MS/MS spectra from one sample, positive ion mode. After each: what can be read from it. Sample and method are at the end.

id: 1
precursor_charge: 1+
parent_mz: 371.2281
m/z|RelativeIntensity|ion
89.060|100.00|C4H9O2+ from *CCOCCO
133.085|44.70|C6H13O3+ from *CCOCCOCCO
177.112|14.00|C8H17O4+ from *CCOCCOCCOCCO
226.155|7.21|
52.899|4.73|
ID: Best structure, with high confidence: Octaethylene glycol, OCCOCCOCCOCCOCCOCCOCCOCCO (C16H34O9, [M+H]+). Likely class: Organooxygen compounds. Estimated probability 0.91. Eluted at 2.5 min.
Chance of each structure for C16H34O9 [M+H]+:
Octaethylene glycol, OCCOCCOCCOCCOCCOCCOCCOCCO: 91%
something else: 9%

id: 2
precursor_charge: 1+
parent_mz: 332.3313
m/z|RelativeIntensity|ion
332.331|100.00|C23H42N+ precursor
91.054|45.83|C7H7+
58.066|26.81|C3H8N+
240.269|26.12|C16H34N+
262.842|4.61|
163.992|3.63|
141.171|3.53|
ID: Composition C23H42N+; not identified further. Likely class: Benzene and substituted derivatives. Estimated probability 1.00. Eluted at 7.0 min.

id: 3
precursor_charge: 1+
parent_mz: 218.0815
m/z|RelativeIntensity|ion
190.087|100.00|C11H12NO2+
218.081|59.86|C12H12NO3+ precursor
162.055|36.96|C9H8NO2+
194.944|34.74|
155.071|10.41|
190.050|9.58|C10H8NO3+
116.069|5.35|
54.042|3.96|
ID: Composition C12H12NO3+; not identified further. Estimated probability 0.99. Eluted at 2.8 min.

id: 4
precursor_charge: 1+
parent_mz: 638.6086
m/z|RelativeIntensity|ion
283.263|100.00|C18H35O2+
311.295|97.71|C20H39O2+
638.609|11.71|C40H80NO4+ precursor
312.300|8.67|
372.801|7.01|
473.928|6.92|
600.885|6.70|
608.063|6.51|
577.272|6.34|
294.161|5.95|
71.086|5.84|C5H11+
160.129|5.51|
ID: Composition C40H80NO4+; not identified further. Estimated probability 0.95. Eluted at 9.3 min.

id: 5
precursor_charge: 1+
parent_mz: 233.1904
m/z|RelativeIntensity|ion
233.190|100.00|C16H25O+ precursor
217.158|12.61|C15H21O+
168.946|3.34|
91.912|3.00|
57.070|2.79|C4H9+
133.102|2.66|C10H13+
65.927|2.35|
ID: Likely formula C16H24O ([M+H]+, ion C16H25O+). Estimated probability 0.94. Eluted at 6.5 min.
Chance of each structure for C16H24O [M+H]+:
1-(3,5-ditert-butylphenyl)ethanone, CC(=O)c1cc(C(C)(C)C)cc(C(C)(C)C)c1: 15%
something else: 85%

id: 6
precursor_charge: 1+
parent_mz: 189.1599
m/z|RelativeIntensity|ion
84.081|100.00|C5H10N+
130.086|77.39|C6H12NO2+
189.160|30.10|C9H21N2O2+ precursor
60.081|26.71|C3H10N+
130.029|8.02|
148.039|7.89|
129.102|7.60|C6H13N2O+
95.946|5.22|
144.858|4.38|
ID: Composition C9H21N2O2+; not identified further. Likely class: Carboxylic acids and derivatives. Estimated probability 1.00. Eluted at 0.8 min.

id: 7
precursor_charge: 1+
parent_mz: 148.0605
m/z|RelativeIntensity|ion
84.045|100.00|C4H6NO+
102.055|28.64|C4H8NO2+
130.050|21.44|C5H8NO3+
130.967|5.19|
97.008|4.88|
89.940|4.81|
125.961|4.64|
130.029|4.60|
84.081|4.39|
148.061|4.08|C5H10NO4+ precursor
107.950|3.90|
ID: [M+H]+ of glutamic acid (C5H9NO4); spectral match. NC(CCC(=O)O)C(=O)O Isomers are not excluded. Class: Organic acids and derivatives / Carboxylic acids and derivatives. Eluted at 0.4 min.

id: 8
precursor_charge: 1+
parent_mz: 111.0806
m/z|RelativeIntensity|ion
111.081|100.00|C7H11O+ precursor
69.070|58.64|C5H9+
55.055|40.58|C4H7+
93.070|35.40|C7H9+
91.054|17.25|
55.018|11.80|C3H3O+
67.055|8.76|C5H7+
83.086|7.31|C6H11+
81.070|6.00|C6H9+
69.034|5.54|C4H5O+
68.058|4.64|
53.039|3.77|C4H5+
53.003|3.15|C3HO+
95.049|2.40|C6H7O+
70.942|2.23|
87.004|1.81|
ID: Composition C7H11O+; not identified further. Estimated probability 1.00. Eluted at 3.8 min.

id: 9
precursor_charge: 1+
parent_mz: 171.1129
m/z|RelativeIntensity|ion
129.102|100.00|C6H13N2O+
84.081|47.44|C5H10N+
130.086|12.16|C6H12NO2+
126.092|5.40|C7H12NO+
148.977|5.24|
171.113|4.72|C8H15N2O2+ precursor
153.102|4.38|C8H13N2O+
ID: Likely formula C8H14N2O2 ([M+H]+, ion C8H15N2O2+). Likely class: Carboxylic acids and derivatives. Estimated probability 0.93. Eluted at 0.3 min.
Chance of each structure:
N-(2-oxoazepan-3-yl)acetamide, CC(=O)NC1CCCCNC1=O as [M+H]+: 35%
N-[(3R)-1-methyl-2-oxopiperidin-3-yl]acetamide, CC(=O)NC1CCCN(C)C1=O as [M+H]+: 13%
N-alpha-acetyllysine, CC(=O)NC(CCCCN)C(=O)O as [M+H-H2O]+: 7%
something else: 45%

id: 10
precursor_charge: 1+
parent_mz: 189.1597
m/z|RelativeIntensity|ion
84.081|100.00|C5H10N+
130.086|68.95|C6H12NO2+
189.160|29.10|C9H21N2O2+ precursor
60.081|27.93|C3H10N+
129.102|26.37|C6H13N2O+
147.113|4.59|C6H15N2O2+
126.091|3.45|
ID: Composition C9H21N2O2+; not identified further. Likely class: Carboxylic acids and derivatives. Estimated probability 1.00. Eluted at 0.3 min.

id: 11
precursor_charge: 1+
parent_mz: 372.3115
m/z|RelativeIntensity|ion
372.312|100.00|C21H42NO4+ precursor
272.222|72.17|C15H30NO3+
215.165|22.28|C12H23O3+
232.192|10.43|C12H26NO3+
102.092|9.33|C5H12NO+
62.061|5.63|C2H8NO+
217.838|5.44|
ID: Composition C21H42NO4+; not identified further. Estimated probability 0.99. Eluted at 3.6 min.

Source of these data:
Instrument: Q Exactive
Preparation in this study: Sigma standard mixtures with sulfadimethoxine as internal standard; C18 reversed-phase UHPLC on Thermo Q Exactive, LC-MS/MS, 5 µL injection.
Run type: standard
Material: Sigma chemical standard mixture
Method: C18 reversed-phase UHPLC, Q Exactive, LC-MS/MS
Project: ONR - Primary - Standards
